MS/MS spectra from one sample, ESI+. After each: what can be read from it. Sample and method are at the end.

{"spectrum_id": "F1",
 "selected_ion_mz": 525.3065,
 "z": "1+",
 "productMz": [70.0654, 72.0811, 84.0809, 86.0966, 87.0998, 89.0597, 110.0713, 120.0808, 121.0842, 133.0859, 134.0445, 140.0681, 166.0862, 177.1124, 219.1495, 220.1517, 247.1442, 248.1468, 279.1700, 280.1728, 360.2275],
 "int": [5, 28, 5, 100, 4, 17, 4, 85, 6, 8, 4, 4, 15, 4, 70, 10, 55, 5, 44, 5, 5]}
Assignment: Likely formula C29H40N4O5 ([M+H]+, ion C29H41N4O5+). Confidence 0.97. Retention 3.3 min.
Candidates for C29H40N4O5 [M+H]+, with the chance of each: CC(C)CC(NC(=O)C(NC(=O)C(N)Cc1ccccc1)C(C)C)C(=O)NC(Cc1ccccc1)C(=O)O (in silico), p=18%; CCC(C)C(NC(=O)C(NC(=O)C(N)Cc1ccccc1)C(C)C)C(=O)NC(Cc1ccccc1)C(=O)O (in silico), p=5%; other, p=77%
Fragment ions: 360.2275 C20H30N3O3+; 279.1700 C15H23N2O3+; 247.1442 C14H19N2O2+; 219.1495 C13H19N2O+; 166.0862 C9H12NO2+; 120.0808 C8H10N+; 110.0713 C5H8N3+; 86.0966 C5H12N+; 84.0809 C5H10N+; 72.0811 C4H10N+; 70.0654 C4H8N+

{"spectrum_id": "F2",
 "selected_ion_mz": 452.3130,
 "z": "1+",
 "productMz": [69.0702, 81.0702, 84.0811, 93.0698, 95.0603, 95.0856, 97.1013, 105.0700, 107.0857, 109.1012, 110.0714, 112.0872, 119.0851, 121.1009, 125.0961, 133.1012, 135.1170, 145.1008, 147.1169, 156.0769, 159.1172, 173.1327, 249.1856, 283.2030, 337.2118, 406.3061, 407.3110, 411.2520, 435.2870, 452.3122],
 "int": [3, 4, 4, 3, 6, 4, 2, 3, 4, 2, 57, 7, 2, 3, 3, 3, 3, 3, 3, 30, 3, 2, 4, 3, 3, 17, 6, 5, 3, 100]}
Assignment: Likely formula C24H41N3O5 ([M+H]+, ion C24H42N3O5+). Likely class: Carboxylic acids and derivatives. Confidence 0.88. Retention 3.5 min.
Candidates for C24H41N3O5 [M+H]+, with the chance of each: O=C(O)CCCCCCCCCCCCCCCCC(=O)NC(Cc1cnc[nH]1)C(=O)O (in silico), p=12%; O=C(CCCCCCCC1OC1CCCCCCCCO)NC(Cc1cnc[nH]1)C(=O)O (in silico), p=4%; other, p=84%
Fragment ions: 452.3122 precursor; 435.2870 C24H39N2O5+; 406.3061 C23H40N3O3+; 337.2118 C18H29N2O4+; 283.2030 C15H27N2O3+; 249.1856 C16H25O2+; 173.1327 C13H17+; 159.1172 C12H15+; 156.0769 C6H10N3O2+; 147.1169 C11H15+; 145.1008 C11H13+; 135.1170 C10H15+; 133.1012 C10H13+; 125.0961 C8H13O+; 121.1009 C9H13+; 112.0872 C5H10N3+; 110.0714 C5H8N3+; 109.1012 C8H13+; 107.0857 C8H11+; 105.0700 C8H9+; 97.1013 C7H13+; 95.0856 C7H11+; 95.0603 C5H7N2+; 93.0698 C7H9+; 84.0811 C5H10N+; 81.0702 C6H9+; 69.0702 C5H9+

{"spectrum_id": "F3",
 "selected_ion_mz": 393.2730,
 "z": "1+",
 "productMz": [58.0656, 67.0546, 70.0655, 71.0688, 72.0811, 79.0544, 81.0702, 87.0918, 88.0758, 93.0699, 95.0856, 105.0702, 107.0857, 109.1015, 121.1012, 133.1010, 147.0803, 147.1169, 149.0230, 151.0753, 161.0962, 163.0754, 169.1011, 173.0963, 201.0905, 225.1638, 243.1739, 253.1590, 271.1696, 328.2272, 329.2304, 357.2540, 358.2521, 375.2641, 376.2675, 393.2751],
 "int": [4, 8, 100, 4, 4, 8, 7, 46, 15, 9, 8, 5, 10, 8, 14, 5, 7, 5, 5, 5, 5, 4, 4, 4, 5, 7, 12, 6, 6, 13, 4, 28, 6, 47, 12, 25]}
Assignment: Composition C22H37N2O4+; not identified further. Confidence 0.98. Retention 3.6 min.
Fragment ions: 393.2751 precursor; 375.2641 C22H35N2O3+; 357.2540 C22H33N2O2+; 328.2272 C21H30NO2+; 243.1739 C17H23O+; 201.0905 C13H13O2+; 161.0962 C11H13O+; 151.0753 C9H11O2+; 149.0230 C8H5O3+; 147.1169 C11H15+; 147.0803 C10H11O+; 133.1010 C10H13+; 121.1012 C9H13+; 109.1015 C8H13+; 107.0857 C8H11+; 105.0702 C8H9+; 95.0856 C7H11+; 93.0699 C7H9+; 88.0758 C4H10NO+; 87.0918 C4H11N2+; 81.0702 C6H9+; 79.0544 C6H7+; 72.0811 C4H10N+; 70.0655 C4H8N+; 67.0546 C5H7+

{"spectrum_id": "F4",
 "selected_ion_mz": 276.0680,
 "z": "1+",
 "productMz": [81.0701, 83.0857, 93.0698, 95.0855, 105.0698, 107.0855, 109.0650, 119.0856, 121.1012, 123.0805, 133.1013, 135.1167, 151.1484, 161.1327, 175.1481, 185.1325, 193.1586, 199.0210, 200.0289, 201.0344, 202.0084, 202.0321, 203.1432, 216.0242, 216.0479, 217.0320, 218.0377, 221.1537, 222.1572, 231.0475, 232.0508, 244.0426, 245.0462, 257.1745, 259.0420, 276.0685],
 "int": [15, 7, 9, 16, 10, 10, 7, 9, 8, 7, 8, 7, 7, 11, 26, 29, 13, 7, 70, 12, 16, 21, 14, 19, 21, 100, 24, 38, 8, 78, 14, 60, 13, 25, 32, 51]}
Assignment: Composition C14H14NO3S+; not identified further. Confidence 0.90. Retention 3.6 min.
Fragment ions: 276.0685 precursor; 259.0420 C14H11O3S+; 244.0426 C13H10NO2S+; 231.0475 C13H11O2S+; 217.0320 C12H9O2S+; 216.0479 C12H10NOS+; 216.0242 C12H8O2S+•; 202.0084 C11H6O2S+•; 200.0289 C12H8OS+•; 199.0210 C12H7OS+; 123.0805 C8H11O+; 119.0856 C9H11+; 109.0650 C7H9O+; 107.0855 C8H11+; 105.0698 C8H9+; 93.0698 C7H9+; 81.0701 C6H9+

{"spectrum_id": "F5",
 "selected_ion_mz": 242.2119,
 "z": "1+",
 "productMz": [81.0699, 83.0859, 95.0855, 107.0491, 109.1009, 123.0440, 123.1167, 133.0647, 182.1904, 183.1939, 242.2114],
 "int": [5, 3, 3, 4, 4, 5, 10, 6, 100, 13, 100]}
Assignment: Likely formula C14H27NO2 ([M+H]+, ion C14H28NO2+). Confidence 0.93. Retention 3.6 min.
Fragment ions: 242.2114 precursor; 182.1904 C12H24N+; 123.1167 C9H15+; 109.1009 C8H13+; 107.0491 C7H7O+; 81.0699 C6H9+

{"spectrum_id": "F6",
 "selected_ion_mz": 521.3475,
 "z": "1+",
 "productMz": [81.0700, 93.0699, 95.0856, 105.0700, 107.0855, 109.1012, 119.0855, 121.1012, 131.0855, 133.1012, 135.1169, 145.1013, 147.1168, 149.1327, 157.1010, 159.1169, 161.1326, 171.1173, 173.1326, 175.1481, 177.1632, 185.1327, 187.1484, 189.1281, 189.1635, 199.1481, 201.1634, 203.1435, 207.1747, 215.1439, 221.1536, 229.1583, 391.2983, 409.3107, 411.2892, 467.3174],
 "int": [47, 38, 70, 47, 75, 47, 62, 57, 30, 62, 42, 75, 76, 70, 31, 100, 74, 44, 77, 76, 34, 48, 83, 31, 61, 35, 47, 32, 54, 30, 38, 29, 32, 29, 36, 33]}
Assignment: Likely formula C30H48O7 ([M+H]+, ion C30H49O7+). Confidence 0.97. Retention 3.7 min.
Fragment ions: 467.3174 C30H43O4+; 411.2892 C27H39O3+; 409.3107 C28H41O2+; 391.2983 C28H39O+; 229.1583 C16H21O+; 221.1536 C14H21O2+; 215.1439 C15H19O+; 207.1747 C14H23O+; 203.1435 C14H19O+; 201.1634 C15H21+; 199.1481 C15H19+; 189.1635 C14H21+; 189.1281 C13H17O+; 187.1484 C14H19+; 185.1327 C14H17+; 177.1632 C13H21+; 175.1481 C13H19+; 173.1326 C13H17+; 171.1173 C13H15+; 161.1326 C12H17+; 159.1169 C12H15+; 157.1010 C12H13+; 149.1327 C11H17+; 147.1168 C11H15+; 145.1013 C11H13+; 135.1169 C10H15+; 133.1012 C10H13+; 131.0855 C10H11+; 121.1012 C9H13+; 119.0855 C9H11+; 109.1012 C8H13+; 107.0855 C8H11+; 105.0700 C8H9+; 95.0856 C7H11+; 93.0699 C7H9+; 81.0700 C6H9+

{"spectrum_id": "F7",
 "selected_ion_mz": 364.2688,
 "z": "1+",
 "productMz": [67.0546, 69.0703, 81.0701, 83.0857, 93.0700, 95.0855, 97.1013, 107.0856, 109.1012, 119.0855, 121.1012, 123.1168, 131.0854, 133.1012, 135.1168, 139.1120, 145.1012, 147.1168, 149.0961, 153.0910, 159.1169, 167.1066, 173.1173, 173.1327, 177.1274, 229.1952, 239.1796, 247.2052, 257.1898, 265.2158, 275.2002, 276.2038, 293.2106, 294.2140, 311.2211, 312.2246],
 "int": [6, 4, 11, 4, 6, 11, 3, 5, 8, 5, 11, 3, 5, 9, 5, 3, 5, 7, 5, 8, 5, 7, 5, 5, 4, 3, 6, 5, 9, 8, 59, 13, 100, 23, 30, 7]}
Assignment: Likely formula C18H34O6 ([M+NH4]+, ion C18H38NO6+). Likely class: Fatty Acyls. Confidence 0.97. Retention 3.7 min.
Candidates for C18H34O6 [M+NH4]+, with the chance of each: Phloionic acid, O=C(O)CCCCCCCC(O)C(O)CCCCCCCC(=O)O, p=46%; other, p=54%
Fragment ions: 311.2211 C18H31O4+; 293.2106 C18H29O3+; 275.2002 C18H27O2+; 265.2158 C17H29O2+; 247.2052 C17H27O+; 173.1327 C13H17+; 173.1173 C9H17O3+; 167.1066 C10H15O2+; 159.1169 C12H15+; 153.0910 C9H13O2+; 149.0961 C10H13O+; 147.1168 C11H15+; 145.1012 C11H13+; 135.1168 C10H15+; 133.1012 C10H13+; 131.0854 C10H11+; 121.1012 C9H13+; 119.0855 C9H11+; 109.1012 C8H13+; 107.0856 C8H11+; 95.0855 C7H11+; 93.0700 C7H9+; 81.0701 C6H9+; 67.0546 C5H7+

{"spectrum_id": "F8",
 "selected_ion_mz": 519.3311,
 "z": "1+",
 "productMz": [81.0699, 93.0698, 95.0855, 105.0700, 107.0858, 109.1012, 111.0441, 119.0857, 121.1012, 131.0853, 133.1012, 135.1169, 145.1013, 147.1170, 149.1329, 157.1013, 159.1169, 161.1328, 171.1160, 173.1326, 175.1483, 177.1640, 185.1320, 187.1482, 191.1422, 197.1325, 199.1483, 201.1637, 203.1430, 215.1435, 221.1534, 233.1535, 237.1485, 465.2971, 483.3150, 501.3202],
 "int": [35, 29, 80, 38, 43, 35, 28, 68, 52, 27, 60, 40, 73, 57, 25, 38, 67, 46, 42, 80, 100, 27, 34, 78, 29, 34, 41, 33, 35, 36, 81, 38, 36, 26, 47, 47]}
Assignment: Level 3: related to the [M+H-H2O]+ ion of Arjungenin, CC1(C)CCC2(C(=O)O)CCC3(C)C(=CCC4C5(C)CC(O)C(O)C(C)(CO)C5CCC43C)C2C1O, with +O2 (+31.9898 Da). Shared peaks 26, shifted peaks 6. Ion formula C30H47O7+. The scaffold is a hypothesis. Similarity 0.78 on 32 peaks. Retention 3.8 min.
Fragment ions: 501.3202 C30H45O6+; 465.2971 C30H41O4+; 237.1485 C14H21O3+; 233.1535 C15H21O2+; 221.1534 C14H21O2+; 201.1637 C15H21+; 199.1483 C15H19+; 197.1325 C15H17+; 191.1422 C13H19O+; 187.1482 C14H19+; 185.1320 C14H17+; 175.1483 C13H19+; 173.1326 C13H17+; 171.1160 C13H15+; 161.1328 C12H17+; 159.1169 C12H15+; 157.1013 C12H13+; 147.1170 C11H15+; 145.1013 C11H13+; 135.1169 C10H15+; 133.1012 C10H13+; 131.0853 C10H11+; 121.1012 C9H13+; 119.0857 C9H11+; 109.1012 C8H13+; 105.0700 C8H9+; 95.0855 C7H11+; 93.0698 C7H9+

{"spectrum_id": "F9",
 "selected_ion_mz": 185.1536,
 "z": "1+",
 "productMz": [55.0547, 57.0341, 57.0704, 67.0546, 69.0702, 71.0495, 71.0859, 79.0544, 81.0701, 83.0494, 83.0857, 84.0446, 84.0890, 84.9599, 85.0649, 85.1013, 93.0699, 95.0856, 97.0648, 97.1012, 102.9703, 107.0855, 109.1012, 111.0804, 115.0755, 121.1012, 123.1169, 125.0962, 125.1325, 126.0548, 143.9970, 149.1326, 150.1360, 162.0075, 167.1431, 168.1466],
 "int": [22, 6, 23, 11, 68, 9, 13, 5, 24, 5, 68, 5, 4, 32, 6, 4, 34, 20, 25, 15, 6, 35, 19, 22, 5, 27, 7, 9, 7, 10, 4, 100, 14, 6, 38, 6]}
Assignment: Composition C11H21O2+; not identified further. Confidence 1.00. Retention 3.8 min.
Fragment ions: 167.1431 C11H19O+; 149.1326 C11H17+; 125.1325 C9H17+; 125.0962 C8H13O+; 123.1169 C9H15+; 121.1012 C9H13+; 115.0755 C6H11O2+; 111.0804 C7H11O+; 109.1012 C8H13+; 107.0855 C8H11+; 97.1012 C7H13+; 97.0648 C6H9O+; 95.0856 C7H11+; 93.0699 C7H9+; 85.1013 C6H13+; 85.0649 C5H9O+; 83.0857 C6H11+; 83.0494 C5H7O+; 81.0701 C6H9+; 79.0544 C6H7+; 71.0859 C5H11+; 71.0495 C4H7O+; 69.0702 C5H9+; 67.0546 C5H7+; 57.0704 C4H9+; 57.0341 C3H5O+; 55.0547 C4H7+

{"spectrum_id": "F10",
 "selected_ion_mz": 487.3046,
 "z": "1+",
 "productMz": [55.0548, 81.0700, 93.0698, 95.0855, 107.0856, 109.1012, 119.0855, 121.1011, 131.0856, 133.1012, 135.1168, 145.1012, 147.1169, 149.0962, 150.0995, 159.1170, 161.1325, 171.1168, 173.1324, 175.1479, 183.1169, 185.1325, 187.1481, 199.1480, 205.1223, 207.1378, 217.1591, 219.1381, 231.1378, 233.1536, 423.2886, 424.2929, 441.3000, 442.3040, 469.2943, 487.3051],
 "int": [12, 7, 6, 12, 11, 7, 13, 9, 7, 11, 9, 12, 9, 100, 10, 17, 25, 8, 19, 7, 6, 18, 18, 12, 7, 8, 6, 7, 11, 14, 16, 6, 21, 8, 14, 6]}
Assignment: Composition C29H43O6+; not identified further. Confidence 1.00. Retention 3.9 min.
Fragment ions: 487.3051 precursor; 469.2943 C29H41O5+; 441.3000 C28H41O4+; 423.2886 C28H39O3+; 233.1536 C15H21O2+; 231.1378 C15H19O2+; 219.1381 C14H19O2+; 217.1591 C15H21O+; 207.1378 C13H19O2+; 205.1223 C13H17O2+; 199.1480 C15H19+; 187.1481 C14H19+; 185.1325 C14H17+; 183.1169 C14H15+; 175.1479 C13H19+; 173.1324 C13H17+; 171.1168 C13H15+; 161.1325 C12H17+; 159.1170 C12H15+; 149.0962 C10H13O+; 147.1169 C11H15+; 145.1012 C11H13+; 135.1168 C10H15+; 133.1012 C10H13+; 131.0856 C10H11+; 121.1011 C9H13+; 119.0855 C9H11+; 109.1012 C8H13+; 107.0856 C8H11+; 95.0855 C7H11+; 93.0698 C7H9+; 81.0700 C6H9+; 55.0548 C4H7+

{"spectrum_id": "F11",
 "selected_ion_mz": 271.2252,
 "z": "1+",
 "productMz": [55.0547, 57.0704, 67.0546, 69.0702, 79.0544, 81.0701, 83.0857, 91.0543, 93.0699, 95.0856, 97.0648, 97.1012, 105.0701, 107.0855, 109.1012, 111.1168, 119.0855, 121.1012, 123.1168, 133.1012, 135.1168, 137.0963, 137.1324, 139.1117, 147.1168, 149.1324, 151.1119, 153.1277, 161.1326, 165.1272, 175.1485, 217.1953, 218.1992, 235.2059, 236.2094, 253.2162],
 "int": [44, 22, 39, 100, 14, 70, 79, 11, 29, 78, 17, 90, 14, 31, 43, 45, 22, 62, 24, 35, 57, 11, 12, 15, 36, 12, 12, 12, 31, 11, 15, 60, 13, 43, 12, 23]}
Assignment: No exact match. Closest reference: FA 16:1 ([M+H]+ 255.2319), shifted by +15.9949 (+O). 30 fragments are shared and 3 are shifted. Likely C16H30O3, observed as [M+H]+. Probably an extra oxygen (hydroxylated or oxidized form); the site is not known. The link is tentative. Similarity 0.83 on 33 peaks. Retention 3.9 min.
Fragment ions: 253.2162 C16H29O2+; 235.2059 C16H27O+; 153.1277 C10H17O+; 149.1324 C11H17+; 139.1117 C9H15O+; 137.1324 C10H17+; 137.0963 C9H13O+; 135.1168 C10H15+; 123.1168 C9H15+; 121.1012 C9H13+; 111.1168 C8H15+; 109.1012 C8H13+; 107.0855 C8H11+; 97.1012 C7H13+; 97.0648 C6H9O+; 95.0856 C7H11+; 93.0699 C7H9+; 91.0543 C7H7+; 83.0857 C6H11+; 81.0701 C6H9+; 79.0544 C6H7+; 69.0702 C5H9+; 67.0546 C5H7+; 57.0704 C4H9+; 55.0547 C4H7+

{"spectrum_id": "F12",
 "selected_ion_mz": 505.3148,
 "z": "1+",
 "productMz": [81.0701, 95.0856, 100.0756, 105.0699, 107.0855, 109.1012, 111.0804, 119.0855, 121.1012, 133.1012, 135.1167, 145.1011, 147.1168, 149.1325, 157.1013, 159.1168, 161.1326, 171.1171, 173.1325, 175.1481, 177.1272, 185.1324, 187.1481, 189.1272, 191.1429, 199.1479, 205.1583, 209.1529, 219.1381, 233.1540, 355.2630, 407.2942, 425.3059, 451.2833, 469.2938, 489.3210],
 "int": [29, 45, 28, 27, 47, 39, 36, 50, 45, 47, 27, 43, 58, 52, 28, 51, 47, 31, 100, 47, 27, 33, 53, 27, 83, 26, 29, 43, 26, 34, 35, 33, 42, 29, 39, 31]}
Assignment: Likely formula C29H44O7 ([M+H]+, ion C29H45O7+). Confidence 0.95. Retention 4.0 min.
Fragment ions: 469.2938 C29H41O5+; 451.2833 C29H39O4+; 425.3059 C28H41O3+; 407.2942 C28H39O2+; 355.2630 C24H35O2+; 233.1540 C15H21O2+; 219.1381 C14H19O2+; 209.1529 C13H21O2+; 205.1583 C14H21O+; 199.1479 C15H19+; 191.1429 C13H19O+; 189.1272 C13H17O+; 187.1481 C14H19+; 185.1324 C14H17+; 177.1272 C12H17O+; 175.1481 C13H19+; 173.1325 C13H17+; 171.1171 C13H15+; 161.1326 C12H17+; 159.1168 C12H15+; 157.1013 C12H13+; 149.1325 C11H17+; 147.1168 C11H15+; 145.1011 C11H13+; 135.1167 C10H15+; 133.1012 C10H13+; 121.1012 C9H13+; 119.0855 C9H11+; 111.0804 C7H11O+; 109.1012 C8H13+; 107.0855 C8H11+; 105.0699 C8H9+; 95.0856 C7H11+; 81.0701 C6H9+

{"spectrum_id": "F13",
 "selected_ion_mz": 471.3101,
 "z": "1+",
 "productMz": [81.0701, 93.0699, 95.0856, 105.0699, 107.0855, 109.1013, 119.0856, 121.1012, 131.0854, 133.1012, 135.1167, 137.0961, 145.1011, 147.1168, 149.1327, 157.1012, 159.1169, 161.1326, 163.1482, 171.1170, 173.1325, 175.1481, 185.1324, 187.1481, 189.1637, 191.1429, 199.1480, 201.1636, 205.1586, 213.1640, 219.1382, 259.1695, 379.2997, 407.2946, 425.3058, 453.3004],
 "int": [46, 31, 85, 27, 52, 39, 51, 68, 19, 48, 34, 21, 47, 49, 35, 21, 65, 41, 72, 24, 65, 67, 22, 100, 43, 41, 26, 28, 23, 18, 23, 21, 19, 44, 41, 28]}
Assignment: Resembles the [M+H-H2O]+ spectrum of Arjungenin (CC1(C)CCC2(C(=O)O)CCC3(C)C(=CCC4C5(C)CC(O)C(O)C(C)(CO)C5CCC43C)C2C1O, m/z 487.3418); the precursor differs by -CH4. 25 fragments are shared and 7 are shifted. Ion formula C29H43O5+. The formula is firmer than the structure. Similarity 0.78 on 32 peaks. Retention 4.0 min.
Fragment ions: 453.3004 C29H41O4+; 425.3058 C28H41O3+; 219.1382 C14H19O2+; 205.1586 C14H21O+; 201.1636 C15H21+; 199.1480 C15H19+; 191.1429 C13H19O+; 189.1637 C14H21+; 187.1481 C14H19+; 185.1324 C14H17+; 175.1481 C13H19+; 173.1325 C13H17+; 171.1170 C13H15+; 163.1482 C12H19+; 161.1326 C12H17+; 159.1169 C12H15+; 157.1012 C12H13+; 147.1168 C11H15+; 145.1011 C11H13+; 135.1167 C10H15+; 133.1012 C10H13+; 131.0854 C10H11+; 121.1012 C9H13+; 119.0856 C9H11+; 109.1013 C8H13+; 107.0855 C8H11+; 105.0699 C8H9+; 95.0856 C7H11+; 93.0699 C7H9+

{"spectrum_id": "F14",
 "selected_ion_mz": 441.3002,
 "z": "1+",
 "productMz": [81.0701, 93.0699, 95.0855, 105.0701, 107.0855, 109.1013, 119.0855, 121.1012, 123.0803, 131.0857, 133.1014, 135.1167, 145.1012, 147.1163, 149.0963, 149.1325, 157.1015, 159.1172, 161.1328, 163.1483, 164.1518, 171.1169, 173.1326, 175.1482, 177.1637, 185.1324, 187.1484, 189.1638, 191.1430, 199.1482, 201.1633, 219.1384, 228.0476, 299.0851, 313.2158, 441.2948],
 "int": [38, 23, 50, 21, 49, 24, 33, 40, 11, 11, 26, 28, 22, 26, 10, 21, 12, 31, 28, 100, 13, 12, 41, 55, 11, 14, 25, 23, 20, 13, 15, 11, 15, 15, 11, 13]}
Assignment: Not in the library, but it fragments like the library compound (COC(=O)C1(C)CCC2(C)CCC3(C)C(=C2C1)CC(=O)C1C2(C)CCC(=O)C(C)(C)C2CCC13C) offset by -42.0470 = -C3H6. (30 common, 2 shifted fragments) Likely C28H40O4, observed as [M+H]+. Treat the relationship as a lead only. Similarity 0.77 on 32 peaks. Retention 4.0 min.
Fragment ions: 441.2948 precursor; 199.1482 C15H19+; 189.1638 C14H21+; 187.1484 C14H19+; 175.1482 C13H19+; 173.1326 C13H17+; 171.1169 C13H15+; 163.1483 C12H19+; 161.1328 C12H17+; 159.1172 C12H15+; 157.1015 C12H13+; 149.1325 C11H17+; 149.0963 C10H13O+; 147.1163 C11H15+; 145.1012 C11H13+; 135.1167 C10H15+; 133.1014 C10H13+; 131.0857 C10H11+; 123.0803 C8H11O+; 121.1012 C9H13+; 119.0855 C9H11+; 109.1013 C8H13+; 107.0855 C8H11+; 105.0701 C8H9+; 95.0855 C7H11+; 93.0699 C7H9+; 81.0701 C6H9+

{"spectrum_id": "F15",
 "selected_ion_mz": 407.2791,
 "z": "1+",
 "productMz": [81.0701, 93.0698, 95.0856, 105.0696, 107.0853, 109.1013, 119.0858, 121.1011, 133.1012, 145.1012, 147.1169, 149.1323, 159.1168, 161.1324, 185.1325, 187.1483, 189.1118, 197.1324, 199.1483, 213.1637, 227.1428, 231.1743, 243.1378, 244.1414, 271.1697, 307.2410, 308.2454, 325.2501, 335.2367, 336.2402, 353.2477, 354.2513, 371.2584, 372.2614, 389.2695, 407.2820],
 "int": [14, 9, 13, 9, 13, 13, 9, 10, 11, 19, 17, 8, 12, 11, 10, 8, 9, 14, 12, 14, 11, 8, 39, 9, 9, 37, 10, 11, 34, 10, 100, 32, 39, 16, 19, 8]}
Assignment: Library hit: 3-alpha-7-beta-12-keto; C24H38O5; [M+H]+; CC(CCC(=O)O)C1CCC2C3C(O)CC4CC(O)CCC4(C)C3CC(=O)C12C. Regioisomers cannot be ruled out by MS2. (Lipids and lipid-like molecules / Steroids and steroid derivatives). Retention 4.0 min.
Fragment ions: 407.2820 precursor; 389.2695 C24H37O4+; 371.2584 C24H35O3+; 353.2477 C24H33O2+; 335.2367 C24H31O+; 307.2410 C23H31+; 231.1743 C16H23O+; 213.1637 C16H21+; 199.1483 C15H19+; 197.1324 C15H17+; 187.1483 C14H19+; 185.1325 C14H17+; 161.1324 C12H17+; 159.1168 C12H15+; 149.1323 C11H17+; 147.1169 C11H15+; 145.1012 C11H13+; 133.1012 C10H13+; 121.1011 C9H13+; 119.0858 C9H11+; 109.1013 C8H13+; 107.0853 C8H11+; 105.0696 C8H9+; 95.0856 C7H11+; 93.0698 C7H9+; 81.0701 C6H9+

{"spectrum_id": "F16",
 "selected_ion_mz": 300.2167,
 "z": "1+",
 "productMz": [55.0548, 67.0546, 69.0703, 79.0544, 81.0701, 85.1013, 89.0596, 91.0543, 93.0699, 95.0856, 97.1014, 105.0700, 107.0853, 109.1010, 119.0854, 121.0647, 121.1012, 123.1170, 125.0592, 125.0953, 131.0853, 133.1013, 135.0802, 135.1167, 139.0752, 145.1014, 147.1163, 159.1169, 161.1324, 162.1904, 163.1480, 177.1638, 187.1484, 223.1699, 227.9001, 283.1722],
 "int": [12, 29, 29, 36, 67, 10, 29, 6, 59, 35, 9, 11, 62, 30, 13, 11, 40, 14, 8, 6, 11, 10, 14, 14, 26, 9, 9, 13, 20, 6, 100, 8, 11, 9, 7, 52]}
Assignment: Likely formula C16H26O4 ([M+NH4]+, ion C16H30NO4+). Confidence 0.98. Retention 4.2 min.
Fragment ions: 223.1699 C14H23O2+; 187.1484 C14H19+; 177.1638 C13H21+; 163.1480 C12H19+; 161.1324 C12H17+; 159.1169 C12H15+; 147.1163 C11H15+; 145.1014 C11H13+; 139.0752 C8H11O2+; 135.1167 C10H15+; 135.0802 C9H11O+; 133.1013 C10H13+; 131.0853 C10H11+; 125.0953 C8H13O+; 125.0592 C7H9O2+; 123.1170 C9H15+; 121.1012 C9H13+; 121.0647 C8H9O+; 119.0854 C9H11+; 109.1010 C8H13+; 107.0853 C8H11+; 105.0700 C8H9+; 97.1014 C7H13+; 95.0856 C7H11+; 93.0699 C7H9+; 91.0543 C7H7+; 85.1013 C6H13+; 81.0701 C6H9+; 79.0544 C6H7+; 69.0703 C5H9+; 67.0546 C5H7+; 55.0548 C4H7+

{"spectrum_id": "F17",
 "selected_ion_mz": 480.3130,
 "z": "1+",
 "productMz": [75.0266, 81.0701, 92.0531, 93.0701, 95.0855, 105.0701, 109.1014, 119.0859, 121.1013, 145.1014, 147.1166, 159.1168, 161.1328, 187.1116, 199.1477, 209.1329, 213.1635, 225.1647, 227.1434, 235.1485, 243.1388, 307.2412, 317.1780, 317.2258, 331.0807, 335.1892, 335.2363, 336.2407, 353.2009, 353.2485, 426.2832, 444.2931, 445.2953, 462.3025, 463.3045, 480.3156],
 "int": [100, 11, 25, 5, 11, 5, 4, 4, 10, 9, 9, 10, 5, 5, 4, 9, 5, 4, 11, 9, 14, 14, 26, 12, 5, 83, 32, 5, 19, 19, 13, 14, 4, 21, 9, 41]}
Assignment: Likely formula C27H45NO4S ([M+H]+, ion C27H46NO4S+). Likely class: Steroids and steroid derivatives. Confidence 0.95. Retention 4.2 min.
Candidates for C27H45NO4S [M+H]+, with the chance of each: CSCCNC(=O)CCC(C)C1CCC2C3C(O)CC4CC(O)CCC4(C)C3CC(=O)C12C (in silico), p=22%; other, p=78%
Fragment ions: 480.3156 precursor; 462.3025 C27H44NO3S+; 444.2931 C27H42NO2S+; 426.2832 C27H40NOS+; 353.2485 C24H33O2+; 353.2009 C19H31NO3S+•; 335.2363 C24H31O+; 335.1892 C19H29NO2S+•; 317.2258 C24H29+; 317.1780 C16H29O4S+; 243.1388 C16H19O2+; 235.1485 C18H19+; 227.1434 C16H19O+; 225.1647 C17H21+; 213.1635 C16H21+; 209.1329 C16H17+; 199.1477 C15H19+; 187.1116 C13H15O+; 161.1328 C12H17+; 159.1168 C12H15+; 147.1166 C11H15+; 145.1014 C11H13+; 121.1013 C9H13+; 119.0859 C9H11+; 109.1014 C8H13+; 105.0701 C8H9+; 95.0855 C7H11+; 93.0701 C7H9+; 92.0531 C3H10NS+; 81.0701 C6H9+; 75.0266 C3H7S+

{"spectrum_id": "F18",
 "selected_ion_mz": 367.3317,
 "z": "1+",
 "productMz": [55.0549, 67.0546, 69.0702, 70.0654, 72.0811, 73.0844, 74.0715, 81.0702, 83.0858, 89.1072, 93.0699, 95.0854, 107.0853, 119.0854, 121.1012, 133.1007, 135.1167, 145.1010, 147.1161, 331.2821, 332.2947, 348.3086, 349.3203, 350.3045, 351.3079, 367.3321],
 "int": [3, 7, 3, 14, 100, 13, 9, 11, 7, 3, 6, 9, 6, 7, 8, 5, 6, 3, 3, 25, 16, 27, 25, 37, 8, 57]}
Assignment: Composition C22H43N2O2+; not identified further. Confidence 0.99. Retention 4.2 min.
Fragment ions: 367.3321 precursor; 350.3045 C22H40NO2+; 349.3203 C22H41N2O+; 332.2947 C22H38NO+; 135.1167 C10H15+; 133.1007 C10H13+; 121.1012 C9H13+; 119.0854 C9H11+; 107.0853 C8H11+; 95.0854 C7H11+; 93.0699 C7H9+; 83.0858 C6H11+; 81.0702 C6H9+; 72.0811 C4H10N+; 70.0654 C4H8N+; 67.0546 C5H7+

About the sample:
Sample origin: Mus musculus
MS platform: Q Exactive
Study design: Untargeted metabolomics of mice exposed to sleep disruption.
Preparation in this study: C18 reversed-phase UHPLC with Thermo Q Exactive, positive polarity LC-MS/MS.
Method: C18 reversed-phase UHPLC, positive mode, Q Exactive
Treatment: sleep disruption (group not specified)
Strain: C57BL/6N
Title: ONR MouseStudy
Keywords: Sleep disruption
Repository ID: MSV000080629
